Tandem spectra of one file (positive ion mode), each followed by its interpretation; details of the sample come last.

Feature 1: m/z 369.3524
[81.0700,7] = C6H9+
[83.0848,7] = C6H11+
[91.0543,6] = C7H7+
[93.0688,7] = C7H9+
[95.0862,15] = C7H11+
[105.0709,10]
[107.0835,8]
[109.1011,9] = C8H13+
[111.1163,5] = C8H15+
[119.0850,7] = C9H11+
[121.1011,13] = C9H13+
[123.1169,8] = C9H15+
[125.1343,4]
[133.1018,8] = C10H13+
[135.1173,15] = C10H15+
[145.1006,4] = C11H13+
[147.1168,23] = C11H15+
[149.1321,11] = C11H17+
[159.1159,4] = C12H15+
[161.1323,22] = C12H17+
[162.1350,3]
[173.1342,5]
[175.1508,12]
[189.1671,7]
[201.1637,3] = C15H21+ (loss of C12H24)
[203.1811,8]
[215.1794,11] = C16H23+ (loss of C11H22)
[229.1937,3] = C17H25+ (loss of C10H20)
[243.2092,5] = C18H27+ (loss of C9H18)
[247.2458,6]
[257.2268,6] = C19H29+ (loss of C8H16)
[259.2445,7]
[261.2570,5] = C19H33+ (loss of C8H12)
[273.2568,5] = C20H33+ (loss of C7H12)
[287.2732,10] = C21H35+ (loss of C6H10)
[369.3521,100] = C27H45+ (precursor)
ID: Composition C27H45+; not identified further. (p = 1.00). Eluted at 548 s.

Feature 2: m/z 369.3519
[81.0701,17] = C6H9+
[83.0861,8] = C6H11+
[95.0859,15] = C7H11+
[97.1001,6] = C7H13+
[107.0848,9] = C8H11+
[109.1028,20]
[111.1152,5]
[119.0853,4] = C9H11+
[121.1008,11] = C9H13+
[123.1170,9] = C9H15+
[133.1002,5] = C10H13+
[135.1174,16] = C10H15+
[139.1498,4]
[147.1160,28] = C11H15+
[149.1310,13]
[161.1324,38] = C12H17+
[165.1630,5] = C12H21+
[175.1507,9]
[176.1511,5]
[179.1784,6] = C13H23+ (loss of C14H22)
[187.1478,6] = C14H19+ (loss of C13H26)
[189.1628,5] = C14H21+ (loss of C13H24)
[193.1928,8]
[203.1792,6] = C15H23+ (loss of C12H22)
[205.2004,5]
[215.1795,8] = C16H23+ (loss of C11H22)
[229.1968,10]
[230.2023,5]
[233.2306,6]
[243.2095,15] = C18H27+ (loss of C9H18)
[247.2405,6] = C18H31+ (loss of C9H14)
[257.2300,8]
[259.2412,8] = C19H31+ (loss of C8H14)
[261.2605,6]
[273.2592,6]
[369.3510,100] = C27H45+ (precursor)
ID: Composition C27H45+; not identified further. (p = 1.00). Eluted at 545 s.

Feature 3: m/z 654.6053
[81.0697,4]
[93.0694,7] = C7H9+
[94.0669,3]
[97.0992,3]
[109.1024,4]
[219.2125,3]
[245.2227,6]
[249.2496,4]
[250.2574,4]
[253.2743,4]
[262.2517,16] = C18H32N+
[264.2451,5]
[264.2719,9]
[278.2462,5] = C18H32NO+
[280.2621,27] = C18H34NO+
[281.2654,7]
[298.2682,6]
[316.2786,4]
[354.3834,3]
[356.3554,7]
[398.3960,4]
[552.7003,3]
[600.5656,10]
[617.6091,4]
[618.5829,25] = C40H76NO3+ (loss of 2 H2O)
[619.5795,7]
[634.6319,4]
[636.5934,100] = C40H78NO4+ (loss of H2O)
[637.4979,3]
[637.5964,48]
[638.6042,6]
[654.6011,89] = C40H80NO5+ (precursor)
ID: Ion C40H80NO5+, likely [M+H]+ of C40H79NO5; structure open. (p = 0.95). Eluted at 579 s.

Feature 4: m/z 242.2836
[85.1007,11] = C6H13+ (loss of C10H23N)
[103.0731,5]
[242.2826,100] = C16H36N+ (precursor)
ID: Composition C16H36N+; not identified further. Class: Organonitrogen compounds. (p = 1.00). Eluted at 724 s.

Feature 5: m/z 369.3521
[81.0699,36] = C6H9+
[83.0858,39] = C6H11+
[91.0547,16] = C7H7+
[93.0714,8]
[95.0861,9] = C7H11+
[97.1031,14]
[105.0695,12] = C8H9+
[107.0869,8]
[109.1021,28]
[117.0709,6]
[119.0853,38] = C9H11+
[121.0996,16]
[123.1170,13] = C9H15+
[131.0862,6] = C10H11+
[133.1005,7] = C10H13+
[135.1134,36]
[137.1308,16]
[145.0997,6]
[147.1162,58] = C11H15+
[148.1175,6]
[149.1313,25] = C11H17+
[151.1491,10]
[159.1254,6]
[161.1328,40] = C12H17+
[163.1510,7]
[175.1435,25]
[177.1598,6]
[179.1807,8]
[189.1694,7]
[203.1823,6]
[215.1780,12] = C16H23+ (loss of C11H22)
[230.1996,8]
[243.2088,21]
[257.2179,8]
[287.2718,9] = C21H35+ (loss of C6H10)
[369.3505,100] = C27H45+ (precursor)
ID: Composition C27H45+; not identified further. (p = 1.00). Eluted at 550 s.

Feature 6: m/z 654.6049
[81.0683,5]
[135.1164,7] = C10H15+
[147.1177,8]
[250.2525,5] = C17H32N+
[262.2568,26]
[263.2425,7]
[268.2656,6]
[280.2628,35] = C18H34NO+
[281.2554,4]
[298.2441,5]
[298.2700,9]
[356.3594,4]
[428.3657,5]
[600.5703,4] = C40H74NO2+ (loss of 3 H2O)
[616.6057,4]
[618.5806,25] = C40H76NO3+ (loss of 2 H2O)
[619.5913,4]
[636.5907,100] = C40H78NO4+ (loss of H2O)
[637.6014,34]
[638.5907,8]
[654.6042,74] = C40H80NO5+ (precursor)
ID: Ion C40H80NO5+, likely [M+H]+ of C40H79NO5; structure open. (p = 0.95). Eluted at 580 s.

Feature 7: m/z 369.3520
[81.0705,12] = C6H9+
[83.0853,8] = C6H11+
[93.0677,6]
[95.0852,23] = C7H11+
[97.1011,6] = C7H13+
[105.0696,6] = C8H9+
[107.0889,4]
[109.1005,18] = C8H13+
[111.1194,4]
[119.0855,12] = C9H11+
[121.1027,7]
[123.1173,7] = C9H15+
[131.0862,5] = C10H11+
[133.1010,14] = C10H13+
[135.1164,19] = C10H15+
[136.1222,4]
[147.1170,36] = C11H15+
[149.1337,11]
[161.1327,33] = C12H17+
[163.1468,4] = C12H19+
[165.1673,4]
[173.1367,5]
[175.1495,12]
[179.1847,4]
[189.1641,5] = C14H21+ (loss of C13H24)
[203.1782,4] = C15H23+ (loss of C12H22)
[205.1963,4]
[215.1793,8] = C16H23+ (loss of C11H22)
[216.1817,5]
[217.1986,4]
[229.1960,11]
[243.2111,7] = C18H27+ (loss of C9H18)
[257.2247,6] = C19H29+ (loss of C8H16)
[259.2437,9]
[287.2699,4]
[369.3509,100] = C27H45+ (precursor)
ID: Composition C27H45+; not identified further. (p = 1.00). Eluted at 547 s.

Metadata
Organism: Homo sapiens
Acquired on: maXis
Study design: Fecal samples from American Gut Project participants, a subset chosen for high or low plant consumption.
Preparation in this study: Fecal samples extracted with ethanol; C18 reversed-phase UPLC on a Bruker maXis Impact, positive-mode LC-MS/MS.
Method: C18 RP-UPLC, Bruker maXis Impact, positive mode
Extract: ethanol
Material: feces
Dataset: AGP high/low plant consumption subset
